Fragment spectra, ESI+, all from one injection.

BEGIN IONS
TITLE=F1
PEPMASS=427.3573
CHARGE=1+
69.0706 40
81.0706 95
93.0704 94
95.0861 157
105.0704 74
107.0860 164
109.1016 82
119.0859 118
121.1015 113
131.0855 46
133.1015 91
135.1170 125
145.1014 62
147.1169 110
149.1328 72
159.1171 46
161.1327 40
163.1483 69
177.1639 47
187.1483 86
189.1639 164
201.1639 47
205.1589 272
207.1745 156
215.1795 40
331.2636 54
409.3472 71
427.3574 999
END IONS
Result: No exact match. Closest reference: a known compound, CC(=CCCC(C)C1CCC2(C)C3=CCC4C(C)(C)C(=O)CCC4(C)C3CCC12C)C(=O)O ([M+H]+ 455.3520), shifted by -27.9949 (-CO). (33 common, 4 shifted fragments) Likely C29H46O2, observed as [M+H]+. The link is tentative. CE 27.5.
Peak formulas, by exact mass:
m/z 427.3574 C29H47O2+ (precursor)
m/z 409.3472 C29H45O+ loss of H2O
m/z 215.1795 C16H23+
m/z 207.1745 C14H23O+
m/z 205.1589 C14H21O+
m/z 201.1639 C15H21+
m/z 189.1639 C14H21+
m/z 187.1483 C14H19+
m/z 177.1639 C13H21+
m/z 163.1483 C12H19+
m/z 161.1327 C12H17+
m/z 159.1171 C12H15+
m/z 149.1328 C11H17+
m/z 147.1169 C11H15+
m/z 145.1014 C11H13+
m/z 135.1170 C10H15+
m/z 133.1015 C10H13+
m/z 131.0855 C10H11+
m/z 121.1015 C9H13+
m/z 119.0859 C9H11+
m/z 109.1016 C8H13+
m/z 107.0860 C8H11+
m/z 105.0704 C8H9+
m/z 95.0861 C7H11+
m/z 93.0704 C7H9+
m/z 81.0706 C6H9+
m/z 69.0706 C5H9+

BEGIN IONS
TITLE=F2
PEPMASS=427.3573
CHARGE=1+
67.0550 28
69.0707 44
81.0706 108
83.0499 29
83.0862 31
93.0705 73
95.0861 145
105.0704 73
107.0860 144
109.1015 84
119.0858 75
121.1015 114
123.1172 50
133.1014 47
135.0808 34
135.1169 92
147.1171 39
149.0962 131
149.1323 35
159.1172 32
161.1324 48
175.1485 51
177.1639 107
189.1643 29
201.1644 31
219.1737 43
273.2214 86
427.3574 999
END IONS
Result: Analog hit: 11-oxo-alpha-amyrin | CC1CCC2(C)CCC3(C)C(=CC(=O)C4C5(C)CCC(O)C(C)(C)C5CCC43C)C2C1C | [M+H]+ | delta -14.0157 | -CH2. 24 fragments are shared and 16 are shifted. Formula C29H46O2, [M+H]+. Most simply one CH2 fewer (demethylated form or lower homolog), position undetermined. CE 27.5.
Peak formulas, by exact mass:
m/z 427.3574 C29H47O2+ (precursor)
m/z 273.2214 C19H29O+
m/z 201.1644 C15H21+
m/z 189.1643 C14H21+
m/z 177.1639 C13H21+
m/z 175.1485 C13H19+
m/z 161.1324 C12H17+
m/z 159.1172 C12H15+
m/z 149.1323 C11H17+
m/z 149.0962 C10H13O+
m/z 147.1171 C11H15+
m/z 135.1169 C10H15+
m/z 135.0808 C9H11O+
m/z 133.1014 C10H13+
m/z 123.1172 C9H15+
m/z 121.1015 C9H13+
m/z 119.0858 C9H11+
m/z 109.1015 C8H13+
m/z 107.0860 C8H11+
m/z 105.0704 C8H9+
m/z 95.0861 C7H11+
m/z 93.0705 C7H9+
m/z 83.0862 C6H11+
m/z 83.0499 C5H7O+
m/z 81.0706 C6H9+
m/z 69.0707 C5H9+
m/z 67.0550 C5H7+

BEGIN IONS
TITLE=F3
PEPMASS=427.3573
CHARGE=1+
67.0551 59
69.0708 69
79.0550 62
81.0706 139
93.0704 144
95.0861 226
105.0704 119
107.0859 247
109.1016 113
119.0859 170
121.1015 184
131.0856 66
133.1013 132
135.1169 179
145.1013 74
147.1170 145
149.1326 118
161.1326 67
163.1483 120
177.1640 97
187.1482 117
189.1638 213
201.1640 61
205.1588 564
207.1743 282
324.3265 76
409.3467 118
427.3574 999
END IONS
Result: Composition C29H47O2+; not identified further. Class: Prenol lipids. (p = 1.00). CE 27.5.
Peak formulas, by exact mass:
m/z 427.3574 C29H47O2+ (precursor)
m/z 409.3467 C29H45O+ loss of H2O
m/z 207.1743 C14H23O+
m/z 205.1588 C14H21O+
m/z 201.1640 C15H21+
m/z 189.1638 C14H21+
m/z 187.1482 C14H19+
m/z 177.1640 C13H21+
m/z 163.1483 C12H19+
m/z 161.1326 C12H17+
m/z 149.1326 C11H17+
m/z 147.1170 C11H15+
m/z 145.1013 C11H13+
m/z 135.1169 C10H15+
m/z 133.1013 C10H13+
m/z 131.0856 C10H11+
m/z 121.1015 C9H13+
m/z 119.0859 C9H11+
m/z 109.1016 C8H13+
m/z 107.0859 C8H11+
m/z 105.0704 C8H9+
m/z 95.0861 C7H11+
m/z 93.0704 C7H9+
m/z 81.0706 C6H9+
m/z 79.0550 C6H7+
m/z 69.0708 C5H9+
m/z 67.0551 C5H7+

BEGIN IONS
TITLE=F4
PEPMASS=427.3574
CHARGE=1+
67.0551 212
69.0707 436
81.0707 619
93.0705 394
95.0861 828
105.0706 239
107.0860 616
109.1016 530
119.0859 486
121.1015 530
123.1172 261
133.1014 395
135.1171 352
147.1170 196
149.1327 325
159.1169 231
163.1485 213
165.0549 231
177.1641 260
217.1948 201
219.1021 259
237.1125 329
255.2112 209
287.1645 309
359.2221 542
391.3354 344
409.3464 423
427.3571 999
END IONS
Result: Composition C29H47O2+; not identified further. (p = 1.00). CE 27.5.
Peak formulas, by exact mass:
m/z 427.3571 C29H47O2+ (precursor)
m/z 409.3464 C29H45O+ loss of H2O
m/z 255.2112 C19H27+
m/z 217.1948 C16H25+
m/z 177.1641 C13H21+
m/z 163.1485 C12H19+
m/z 159.1169 C12H15+
m/z 149.1327 C11H17+
m/z 147.1170 C11H15+
m/z 135.1171 C10H15+
m/z 133.1014 C10H13+
m/z 123.1172 C9H15+
m/z 121.1015 C9H13+
m/z 119.0859 C9H11+
m/z 109.1016 C8H13+
m/z 107.0860 C8H11+
m/z 105.0706 C8H9+
m/z 95.0861 C7H11+
m/z 93.0705 C7H9+
m/z 81.0707 C6H9+
m/z 69.0707 C5H9+
m/z 67.0551 C5H7+

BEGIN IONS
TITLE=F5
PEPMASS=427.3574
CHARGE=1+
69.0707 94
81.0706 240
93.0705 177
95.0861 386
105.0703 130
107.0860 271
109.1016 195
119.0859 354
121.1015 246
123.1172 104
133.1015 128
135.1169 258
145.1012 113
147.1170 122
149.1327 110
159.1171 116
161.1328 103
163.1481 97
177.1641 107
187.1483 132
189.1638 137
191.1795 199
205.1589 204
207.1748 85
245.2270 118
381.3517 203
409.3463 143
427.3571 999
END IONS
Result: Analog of Ursolic acid (CC1CCC2(C(=O)O)CCC3(C)C(=CCC4C5(C)CCC(O)C(C)(C)C5CCC43C)C2C1C); mass difference -30.0106, -CH2O. 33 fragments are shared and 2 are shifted. Likely C29H46O2, observed as [M+H]+. The link is tentative. CE 27.5.
Peak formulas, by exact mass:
m/z 427.3571 C29H47O2+ (precursor)
m/z 409.3463 C29H45O+ loss of H2O
m/z 381.3517 C28H45+ loss of CH2O2
m/z 207.1748 C14H23O+
m/z 191.1795 C14H23+
m/z 189.1638 C14H21+
m/z 187.1483 C14H19+
m/z 177.1641 C13H21+
m/z 163.1481 C12H19+
m/z 161.1328 C12H17+
m/z 159.1171 C12H15+
m/z 149.1327 C11H17+
m/z 147.1170 C11H15+
m/z 145.1012 C11H13+
m/z 135.1169 C10H15+
m/z 133.1015 C10H13+
m/z 123.1172 C9H15+
m/z 121.1015 C9H13+
m/z 119.0859 C9H11+
m/z 109.1016 C8H13+
m/z 107.0860 C8H11+
m/z 105.0703 C8H9+
m/z 95.0861 C7H11+
m/z 93.0705 C7H9+
m/z 81.0706 C6H9+
m/z 69.0707 C5H9+

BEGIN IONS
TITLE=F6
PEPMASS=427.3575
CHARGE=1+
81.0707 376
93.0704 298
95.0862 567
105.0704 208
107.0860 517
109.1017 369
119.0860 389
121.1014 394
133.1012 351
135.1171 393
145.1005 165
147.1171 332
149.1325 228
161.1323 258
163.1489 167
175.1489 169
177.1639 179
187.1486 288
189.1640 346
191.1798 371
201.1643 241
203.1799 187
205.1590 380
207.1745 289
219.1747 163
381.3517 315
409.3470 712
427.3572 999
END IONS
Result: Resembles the [M+H-H2O]+ spectrum of Protopanaxadiol (CC(C)=CCCC(C)(O)C1CCC2(C)C1C(O)CC1C3(C)CCC(O)C(C)(C)C3CCC12C, m/z 443.3884); the precursor differs by -CH4. 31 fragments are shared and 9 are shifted. Ion formula C29H47O2+. CE 27.5.
Peak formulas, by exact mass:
m/z 427.3572 C29H47O2+ (precursor)
m/z 409.3470 C29H45O+ loss of H2O
m/z 207.1745 C14H23O+
m/z 205.1590 C14H21O+
m/z 203.1799 C15H23+
m/z 201.1643 C15H21+
m/z 191.1798 C14H23+
m/z 189.1640 C14H21+
m/z 187.1486 C14H19+
m/z 177.1639 C13H21+
m/z 175.1489 C13H19+
m/z 163.1489 C12H19+
m/z 161.1323 C12H17+
m/z 149.1325 C11H17+
m/z 147.1171 C11H15+
m/z 135.1171 C10H15+
m/z 133.1012 C10H13+
m/z 121.1014 C9H13+
m/z 119.0860 C9H11+
m/z 109.1017 C8H13+
m/z 107.0860 C8H11+
m/z 105.0704 C8H9+
m/z 95.0862 C7H11+
m/z 93.0704 C7H9+
m/z 81.0707 C6H9+

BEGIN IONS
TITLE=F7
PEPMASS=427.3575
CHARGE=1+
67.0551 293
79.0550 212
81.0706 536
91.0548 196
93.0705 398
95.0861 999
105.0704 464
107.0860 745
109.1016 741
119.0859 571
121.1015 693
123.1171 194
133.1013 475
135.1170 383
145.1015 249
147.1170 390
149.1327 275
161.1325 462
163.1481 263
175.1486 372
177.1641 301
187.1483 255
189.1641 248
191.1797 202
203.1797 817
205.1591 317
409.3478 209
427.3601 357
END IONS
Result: Level 3: related to the [M+H]+ ion of Allobetulin, CC1(C)CCC23CCC4(C)C(CCC5C6(C)CCC(O)C(C)(C)C6CCC54C)C2C1OC3, with -CH4 (-16.0313 Da). (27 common, 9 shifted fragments) Formula C29H46O2, [M+H]+. The link is tentative. CE 27.5.
Peak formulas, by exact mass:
m/z 427.3601 C29H47O2+ (precursor)
m/z 409.3478 C29H45O+ loss of H2O
m/z 205.1591 C14H21O+
m/z 203.1797 C15H23+
m/z 191.1797 C14H23+
m/z 189.1641 C14H21+
m/z 187.1483 C14H19+
m/z 177.1641 C13H21+
m/z 175.1486 C13H19+
m/z 163.1481 C12H19+
m/z 161.1325 C12H17+
m/z 149.1327 C11H17+
m/z 147.1170 C11H15+
m/z 145.1015 C11H13+
m/z 135.1170 C10H15+
m/z 133.1013 C10H13+
m/z 123.1171 C9H15+
m/z 121.1015 C9H13+
m/z 119.0859 C9H11+
m/z 109.1016 C8H13+
m/z 107.0860 C8H11+
m/z 105.0704 C8H9+
m/z 95.0861 C7H11+
m/z 93.0705 C7H9+
m/z 91.0548 C7H7+
m/z 81.0706 C6H9+
m/z 79.0550 C6H7+
m/z 67.0551 C5H7+

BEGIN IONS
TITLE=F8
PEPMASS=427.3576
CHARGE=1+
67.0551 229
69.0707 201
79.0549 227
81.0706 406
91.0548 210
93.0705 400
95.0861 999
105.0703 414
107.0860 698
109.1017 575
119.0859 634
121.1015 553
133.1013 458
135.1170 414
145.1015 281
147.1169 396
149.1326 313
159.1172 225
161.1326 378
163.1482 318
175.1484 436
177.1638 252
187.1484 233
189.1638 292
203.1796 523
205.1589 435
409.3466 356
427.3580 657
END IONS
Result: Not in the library, but it fragments like Allobetulin (CC1(C)CCC23CCC4(C)C(CCC5C6(C)CCC(O)C(C)(C)C6CCC54C)C2C1OC3) offset by -16.0313 = -CH4. 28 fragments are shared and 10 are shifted. That gives C29H46O2 ([M+H]+). Treat the relationship as a lead only. CE 27.5.
Peak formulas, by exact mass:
m/z 427.3580 C29H47O2+ (precursor)
m/z 409.3466 C29H45O+ loss of H2O
m/z 205.1589 C14H21O+
m/z 203.1796 C15H23+
m/z 189.1638 C14H21+
m/z 187.1484 C14H19+
m/z 177.1638 C13H21+
m/z 175.1484 C13H19+
m/z 163.1482 C12H19+
m/z 161.1326 C12H17+
m/z 159.1172 C12H15+
m/z 149.1326 C11H17+
m/z 147.1169 C11H15+
m/z 145.1015 C11H13+
m/z 135.1170 C10H15+
m/z 133.1013 C10H13+
m/z 121.1015 C9H13+
m/z 119.0859 C9H11+
m/z 109.1017 C8H13+
m/z 107.0860 C8H11+
m/z 105.0703 C8H9+
m/z 95.0861 C7H11+
m/z 93.0705 C7H9+
m/z 91.0548 C7H7+
m/z 81.0706 C6H9+
m/z 79.0549 C6H7+
m/z 69.0707 C5H9+
m/z 67.0551 C5H7+

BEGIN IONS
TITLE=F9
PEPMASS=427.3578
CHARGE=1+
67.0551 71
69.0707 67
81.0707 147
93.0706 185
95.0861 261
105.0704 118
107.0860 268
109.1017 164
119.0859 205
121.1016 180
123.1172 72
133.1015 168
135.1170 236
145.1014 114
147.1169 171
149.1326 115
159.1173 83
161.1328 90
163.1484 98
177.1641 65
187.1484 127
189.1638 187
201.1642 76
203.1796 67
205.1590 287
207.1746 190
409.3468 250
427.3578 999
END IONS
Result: Level 3: related to the [M+H-2H2O]+ ion of Protopanaxadiol, CC(C)=CCCC(C)(O)C1CCC2(C)C1C(O)CC1C3(C)CCC(O)C(C)(C)C3CCC12C, with +O -CH2 (+1.9793 Da). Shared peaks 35, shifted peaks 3. That gives C29H47O2+. The link is tentative. CE 27.5.
Peak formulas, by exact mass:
m/z 427.3578 C29H47O2+ (precursor)
m/z 409.3468 C29H45O+ loss of H2O
m/z 207.1746 C14H23O+
m/z 205.1590 C14H21O+
m/z 203.1796 C15H23+
m/z 201.1642 C15H21+
m/z 189.1638 C14H21+
m/z 187.1484 C14H19+
m/z 177.1641 C13H21+
m/z 163.1484 C12H19+
m/z 161.1328 C12H17+
m/z 159.1173 C12H15+
m/z 149.1326 C11H17+
m/z 147.1169 C11H15+
m/z 145.1014 C11H13+
m/z 135.1170 C10H15+
m/z 133.1015 C10H13+
m/z 123.1172 C9H15+
m/z 121.1016 C9H13+
m/z 119.0859 C9H11+
m/z 109.1017 C8H13+
m/z 107.0860 C8H11+
m/z 105.0704 C8H9+
m/z 95.0861 C7H11+
m/z 93.0706 C7H9+
m/z 81.0707 C6H9+
m/z 69.0707 C5H9+
m/z 67.0551 C5H7+

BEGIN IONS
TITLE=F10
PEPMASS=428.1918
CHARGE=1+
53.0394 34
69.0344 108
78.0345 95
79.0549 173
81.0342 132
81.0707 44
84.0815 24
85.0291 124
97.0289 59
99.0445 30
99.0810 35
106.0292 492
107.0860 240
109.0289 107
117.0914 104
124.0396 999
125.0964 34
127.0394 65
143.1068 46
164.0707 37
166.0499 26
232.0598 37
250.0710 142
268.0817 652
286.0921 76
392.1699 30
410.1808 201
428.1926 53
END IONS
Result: Composition C20H30NO9+; not identified further. (p = 0.99). CE 27.5.
Peak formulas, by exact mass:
m/z 428.1926 C20H30NO9+ (precursor)
m/z 410.1808 C20H28NO8+ loss of H2O
m/z 286.0921 C12H16NO7+
m/z 268.0817 C12H14NO6+
m/z 250.0710 C12H12NO5+
m/z 143.1068 C8H15O2+
m/z 127.0394 C6H7O3+
m/z 124.0396 C6H6NO2+
m/z 117.0914 C6H13O2+
m/z 109.0289 C6H5O2+
m/z 107.0860 C8H11+
m/z 106.0292 C6H4NO+
m/z 97.0289 C5H5O2+
m/z 85.0291 C4H5O2+
m/z 81.0707 C6H9+
m/z 81.0342 C5H5O+
m/z 79.0549 C6H7+
m/z 78.0345 C5H4N+
m/z 69.0344 C4H5O+

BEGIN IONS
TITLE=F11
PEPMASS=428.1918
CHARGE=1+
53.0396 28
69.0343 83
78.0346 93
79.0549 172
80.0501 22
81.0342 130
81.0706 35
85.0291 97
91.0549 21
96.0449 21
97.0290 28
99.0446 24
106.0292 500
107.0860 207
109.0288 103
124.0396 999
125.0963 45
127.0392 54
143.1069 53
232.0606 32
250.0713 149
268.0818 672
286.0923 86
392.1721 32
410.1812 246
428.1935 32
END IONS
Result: Composition C20H30NO9+; not identified further. (p = 0.99). CE 27.5.
Peak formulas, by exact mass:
m/z 428.1935 C20H30NO9+ (precursor)
m/z 410.1812 C20H28NO8+ loss of H2O
m/z 286.0923 C12H16NO7+
m/z 268.0818 C12H14NO6+
m/z 250.0713 C12H12NO5+
m/z 143.1069 C8H15O2+
m/z 127.0392 C6H7O3+
m/z 125.0963 C8H13O+
m/z 124.0396 C6H6NO2+
m/z 109.0288 C6H5O2+
m/z 107.0860 C8H11+
m/z 106.0292 C6H4NO+
m/z 85.0291 C4H5O2+
m/z 81.0342 C5H5O+
m/z 79.0549 C6H7+
m/z 78.0346 C5H4N+
m/z 69.0343 C4H5O+

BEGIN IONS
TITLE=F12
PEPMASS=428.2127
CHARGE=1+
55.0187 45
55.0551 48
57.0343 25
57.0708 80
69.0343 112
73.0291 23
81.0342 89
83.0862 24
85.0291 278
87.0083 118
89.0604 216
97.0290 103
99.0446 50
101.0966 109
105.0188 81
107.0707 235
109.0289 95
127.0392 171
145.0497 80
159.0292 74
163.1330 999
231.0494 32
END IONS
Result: Likely formula C17H30O11 ([M+NH4]+, ion C17H34NO11+). Class: Organooxygen compounds. (p = 0.98). CE 27.5.
Peak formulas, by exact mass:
m/z 163.1330 C8H19O3+
m/z 159.0292 C6H7O5+
m/z 145.0497 C6H9O4+
m/z 127.0392 C6H7O3+
m/z 109.0289 C6H5O2+
m/z 107.0707 C4H11O3+
m/z 105.0188 C3H5O4+
m/z 101.0966 C6H13O+
m/z 99.0446 C5H7O2+
m/z 97.0290 C5H5O2+
m/z 89.0604 C4H9O2+
m/z 87.0083 C3H3O3+
m/z 85.0291 C4H5O2+
m/z 81.0342 C5H5O+
m/z 69.0343 C4H5O+
m/z 57.0708 C4H9+
m/z 55.0551 C4H7+
m/z 55.0187 C3H3O+
Structure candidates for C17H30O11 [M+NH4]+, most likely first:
CCCCOCCOCCOC1OC(COC(=O)CC(=O)O)C(O)C(O)C1O (in silico) (0.22)
other (0.78)

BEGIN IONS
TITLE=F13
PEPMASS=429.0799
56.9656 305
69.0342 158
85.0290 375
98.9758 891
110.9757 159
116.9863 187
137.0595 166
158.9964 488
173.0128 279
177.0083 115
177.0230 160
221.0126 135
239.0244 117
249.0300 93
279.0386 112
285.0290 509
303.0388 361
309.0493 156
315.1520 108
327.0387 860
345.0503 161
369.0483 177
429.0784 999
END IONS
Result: Not annotated. CE 27.5.

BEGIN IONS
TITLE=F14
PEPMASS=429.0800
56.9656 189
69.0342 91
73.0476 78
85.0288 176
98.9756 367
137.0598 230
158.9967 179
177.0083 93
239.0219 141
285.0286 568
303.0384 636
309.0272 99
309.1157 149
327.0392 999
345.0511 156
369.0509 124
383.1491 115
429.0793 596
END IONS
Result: Not annotated. CE 27.5.

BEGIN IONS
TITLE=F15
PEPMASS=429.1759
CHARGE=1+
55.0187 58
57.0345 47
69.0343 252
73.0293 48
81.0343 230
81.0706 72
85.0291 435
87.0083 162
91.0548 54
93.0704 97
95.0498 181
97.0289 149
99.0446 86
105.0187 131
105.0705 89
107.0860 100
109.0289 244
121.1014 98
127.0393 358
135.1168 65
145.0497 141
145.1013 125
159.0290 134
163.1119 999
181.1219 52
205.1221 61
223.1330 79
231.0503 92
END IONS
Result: Likely formula C20H28O10 ([M+H]+, ion C20H29O10+). (p = 0.93). CE 27.5.
Peak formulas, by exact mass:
m/z 231.0503 C9H11O7+
m/z 223.1330 C13H19O3+
m/z 205.1221 C13H17O2+
m/z 181.1219 C11H17O2+
m/z 163.1119 C11H15O+
m/z 159.0290 C6H7O5+
m/z 145.1013 C11H13+
m/z 145.0497 C6H9O4+
m/z 135.1168 C10H15+
m/z 127.0393 C6H7O3+
m/z 121.1014 C9H13+
m/z 109.0289 C6H5O2+
m/z 107.0860 C8H11+
m/z 105.0705 C8H9+
m/z 105.0187 C3H5O4+
m/z 99.0446 C5H7O2+
m/z 97.0289 C5H5O2+
m/z 95.0498 C6H7O+
m/z 93.0704 C7H9+
m/z 91.0548 C7H7+
m/z 87.0083 C3H3O3+
m/z 85.0291 C4H5O2+
m/z 81.0706 C6H9+
m/z 81.0343 C5H5O+
m/z 73.0293 C3H5O2+
m/z 69.0343 C4H5O+
m/z 57.0345 C3H5O+
m/z 55.0187 C3H3O+

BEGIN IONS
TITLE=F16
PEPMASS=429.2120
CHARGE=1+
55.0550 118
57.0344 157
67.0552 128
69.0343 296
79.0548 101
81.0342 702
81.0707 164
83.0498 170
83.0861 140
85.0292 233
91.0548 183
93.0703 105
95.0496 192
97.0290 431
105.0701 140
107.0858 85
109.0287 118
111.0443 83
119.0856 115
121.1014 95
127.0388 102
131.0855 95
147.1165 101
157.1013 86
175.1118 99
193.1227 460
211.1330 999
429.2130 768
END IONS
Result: Composition C21H33O9+; not identified further. (p = 0.99). CE 27.5.
Peak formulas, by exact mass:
m/z 429.2130 C21H33O9+ (precursor)
m/z 211.1330 C12H19O3+
m/z 193.1227 C12H17O2+
m/z 175.1118 C12H15O+
m/z 157.1013 C12H13+
m/z 147.1165 C11H15+
m/z 131.0855 C10H11+
m/z 127.0388 C6H7O3+
m/z 121.1014 C9H13+
m/z 119.0856 C9H11+
m/z 111.0443 C6H7O2+
m/z 109.0287 C6H5O2+
m/z 107.0858 C8H11+
m/z 105.0701 C8H9+
m/z 97.0290 C5H5O2+
m/z 95.0496 C6H7O+
m/z 93.0703 C7H9+
m/z 91.0548 C7H7+
m/z 85.0292 C4H5O2+
m/z 83.0861 C6H11+
m/z 83.0498 C5H7O+
m/z 81.0707 C6H9+
m/z 81.0342 C5H5O+
m/z 79.0548 C6H7+
m/z 69.0343 C4H5O+
m/z 67.0552 C5H7+
m/z 57.0344 C3H5O+
m/z 55.0550 C4H7+

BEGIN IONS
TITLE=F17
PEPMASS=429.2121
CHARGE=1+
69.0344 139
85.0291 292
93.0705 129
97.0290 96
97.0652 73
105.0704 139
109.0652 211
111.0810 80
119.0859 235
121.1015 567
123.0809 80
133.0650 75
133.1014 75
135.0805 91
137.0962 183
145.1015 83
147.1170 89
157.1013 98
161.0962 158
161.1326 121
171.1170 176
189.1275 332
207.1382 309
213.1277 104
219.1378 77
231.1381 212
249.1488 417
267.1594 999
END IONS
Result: Likely formula C21H32O9 ([M+H]+, ion C21H33O9+). (p = 0.93). CE 27.5.
Peak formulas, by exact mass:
m/z 267.1594 C15H23O4+
m/z 249.1488 C15H21O3+
m/z 231.1381 C15H19O2+
m/z 219.1378 C14H19O2+
m/z 213.1277 C15H17O+
m/z 207.1382 C13H19O2+
m/z 189.1275 C13H17O+
m/z 171.1170 C13H15+
m/z 161.1326 C12H17+
m/z 161.0962 C11H13O+
m/z 157.1013 C12H13+
m/z 147.1170 C11H15+
m/z 145.1015 C11H13+
m/z 137.0962 C9H13O+
m/z 135.0805 C9H11O+
m/z 133.1014 C10H13+
m/z 133.0650 C9H9O+
m/z 123.0809 C8H11O+
m/z 121.1015 C9H13+
m/z 119.0859 C9H11+
m/z 111.0810 C7H11O+
m/z 109.0652 C7H9O+
m/z 105.0704 C8H9+
m/z 97.0652 C6H9O+
m/z 97.0290 C5H5O2+
m/z 93.0705 C7H9+
m/z 85.0291 C4H5O2+
m/z 69.0344 C4H5O+

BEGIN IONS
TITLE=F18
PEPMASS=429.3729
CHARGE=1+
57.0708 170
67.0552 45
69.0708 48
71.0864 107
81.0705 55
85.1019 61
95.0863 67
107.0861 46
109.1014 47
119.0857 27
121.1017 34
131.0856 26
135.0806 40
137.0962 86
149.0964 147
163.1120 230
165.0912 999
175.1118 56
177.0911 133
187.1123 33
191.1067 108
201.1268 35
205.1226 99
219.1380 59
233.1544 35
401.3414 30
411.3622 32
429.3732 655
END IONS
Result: Composition C29H49O2+; not identified further. Class: Prenol lipids. (p = 0.99). CE 27.5.
Peak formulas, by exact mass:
m/z 429.3732 C29H49O2+ (precursor)
m/z 219.1380 C14H19O2+
m/z 205.1226 C13H17O2+
m/z 191.1067 C12H15O2+
m/z 177.0911 C11H13O2+
m/z 175.1118 C12H15O+
m/z 165.0912 C10H13O2+
m/z 163.1120 C11H15O+
m/z 149.0964 C10H13O+
m/z 137.0962 C9H13O+
m/z 135.0806 C9H11O+
m/z 109.1014 C8H13+
m/z 107.0861 C8H11+
m/z 95.0863 C7H11+
m/z 85.1019 C6H13+
m/z 81.0705 C6H9+
m/z 71.0864 C5H11+
m/z 69.0708 C5H9+
m/z 67.0552 C5H7+
m/z 57.0708 C4H9+
Structure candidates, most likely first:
Cc1c(C)c2c(c(C)c1O)C=CC(C)(CCCC(C)CCCC(C)CCCC(C)C)O2 as [M+H]+ (0.12)
Tocopherylquinone, CC1=C(C)C(=O)C(CCC(C)(O)CCCC(C)CCCC(C)CCCC(C)C)=C(C)C1=O as [M+H-H2O]+ (0.09)
Cc1c(C)c2c(c(C)c1O)CCC(C)(CCCC(C)CCCC(C)CCCC(C)(C)O)O2 as [M+H-H2O]+ (0.04)
13-hydroxy-alpha-tocopherol, Cc1c(C)c2c(c(C)c1O)CCC(C)(CCCC(C)CCCC(C)CCCC(C)CO)O2 as [M+H-H2O]+ (0.03)
other (0.72)

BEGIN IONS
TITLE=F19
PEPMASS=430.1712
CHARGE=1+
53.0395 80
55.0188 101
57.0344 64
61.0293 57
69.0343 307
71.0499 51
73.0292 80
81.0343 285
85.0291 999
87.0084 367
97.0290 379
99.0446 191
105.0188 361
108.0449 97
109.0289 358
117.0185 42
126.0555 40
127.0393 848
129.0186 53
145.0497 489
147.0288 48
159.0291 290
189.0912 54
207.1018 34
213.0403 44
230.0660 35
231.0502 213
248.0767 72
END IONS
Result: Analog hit: a known compound | Cc1cc(OC2OC(COC(=O)CC(=O)O)C(O)C(O)C2O)c(C(C)C)cc1O | [M+NH4]+ | delta -2.0157 | -H2. (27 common, 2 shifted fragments) So [M+NH4]+ of C19H24O10. CE 27.5.
Peak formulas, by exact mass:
m/z 231.0502 C9H11O7+
m/z 230.0660 C9H12NO6+
m/z 213.0403 C9H9O6+
m/z 189.0912 C12H13O2+
m/z 159.0291 C6H7O5+
m/z 147.0288 C5H7O5+
m/z 145.0497 C6H9O4+
m/z 129.0186 C5H5O4+
m/z 127.0393 C6H7O3+
m/z 126.0555 C6H8NO2+
m/z 117.0185 C4H5O4+
m/z 109.0289 C6H5O2+
m/z 108.0449 C6H6NO+
m/z 105.0188 C3H5O4+
m/z 99.0446 C5H7O2+
m/z 97.0290 C5H5O2+
m/z 87.0084 C3H3O3+
m/z 85.0291 C4H5O2+
m/z 81.0343 C5H5O+
m/z 73.0292 C3H5O2+
m/z 71.0499 C4H7O+
m/z 69.0343 C4H5O+
m/z 61.0293 C2H5O2+
m/z 57.0344 C3H5O+
m/z 55.0188 C3H3O+
m/z 53.0395 C4H5+

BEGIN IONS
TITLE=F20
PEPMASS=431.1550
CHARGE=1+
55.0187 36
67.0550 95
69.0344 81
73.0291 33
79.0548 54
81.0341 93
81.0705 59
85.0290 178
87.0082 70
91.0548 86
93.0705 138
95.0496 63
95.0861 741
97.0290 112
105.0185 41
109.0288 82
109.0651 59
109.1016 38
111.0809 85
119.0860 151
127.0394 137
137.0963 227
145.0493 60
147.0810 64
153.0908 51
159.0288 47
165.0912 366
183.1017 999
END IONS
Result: Likely formula C19H26O11 ([M+H]+, ion C19H27O11+). (p = 0.95). CE 27.5.
Peak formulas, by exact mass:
m/z 183.1017 C10H15O3+
m/z 165.0912 C10H13O2+
m/z 159.0288 C6H7O5+
m/z 153.0908 C9H13O2+
m/z 147.0810 C10H11O+
m/z 145.0493 C6H9O4+
m/z 137.0963 C9H13O+
m/z 127.0394 C6H7O3+
m/z 119.0860 C9H11+
m/z 111.0809 C7H11O+
m/z 109.0651 C7H9O+
m/z 109.0288 C6H5O2+
m/z 105.0185 C3H5O4+
m/z 97.0290 C5H5O2+
m/z 95.0861 C7H11+
m/z 95.0496 C6H7O+
m/z 93.0705 C7H9+
m/z 91.0548 C7H7+
m/z 87.0082 C3H3O3+
m/z 85.0290 C4H5O2+
m/z 81.0705 C6H9+
m/z 81.0341 C5H5O+
m/z 79.0548 C6H7+
m/z 69.0344 C4H5O+
m/z 67.0550 C5H7+

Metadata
Species named by the depositors: Forsythia viridissima
Acquired on: Q Exactive
Title: Reference metabolome of Forsythia viridissima, several tissues, redundant spectra removed
